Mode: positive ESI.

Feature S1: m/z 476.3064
89.0605 16 C4H9O2+
102.0909 11
110.0699 23
115.0394 12 C5H7O3+
123.1168 35 C9H15+
133.0856 36 C6H13O3+
136.0750 16
159.0657 36 C7H11O4+
177.1104 16
195.0863 9 C7H15O6+
202.1114 12
203.0532 19
216.1221 100 C10H18NO4+
217.1269 10
237.1242 20
260.1107 75
261.1144 8
474.2365 24
Result: Composition C20H46NO11+; not identified further. tR 3.1 min.

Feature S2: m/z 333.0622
92.0497 4 C6H6N+
93.0532 3
108.0448 7 C6H6NO+
145.0481 3
156.0131 8
156.0767 11 C6H10N3O2+
202.1025 4
241.0934 4
250.0066 4
311.0735 4
331.2065 7
333.0616 100 precursor
Result: Sulfadimethoxine, COc1cc(NS(=O)(=O)c2ccc(N)cc2)nc(OC)n1; C12H14N4O4S, [M+Na]+. No standard was run. tR 3.8 min.
Ranked candidates for C12H14N4O4S [M+Na]+: Sulfadimethoxine, COc1cc(NS(=O)(=O)c2ccc(N)cc2)nc(OC)n1 0.94; not listed 0.06

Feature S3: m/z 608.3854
86.0990 9
89.0613 52
133.0861 100 C6H13O3+
177.1118 36 C8H17O4+
202.1111 9
221.1366 9
591.3621 30 C26H55O14+ (NH3 lost)
Result: HO-PEG13-OH, OCCOCCOCCOCCOCCOCCOCCOCCOCCOCCOCCOCCOCCO; C26H54O14, [M+NH4]+. No standard was run. Likely class: Organooxygen compounds. tR 3.4 min.
Ranked candidates for C26H54O14 [M+NH4]+: HO-PEG13-OH, OCCOCCOCCOCCOCCOCCOCCOCCOCCOCCOCCOCCOCCO 0.92; not listed 0.08

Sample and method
Organism: Mus musculus
Acquired on: impact
Preparation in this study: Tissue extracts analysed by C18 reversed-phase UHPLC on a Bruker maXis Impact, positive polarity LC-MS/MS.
Sample metadata: material: vagina; method: C18 RP-UHPLC positive maXis Impact
Repository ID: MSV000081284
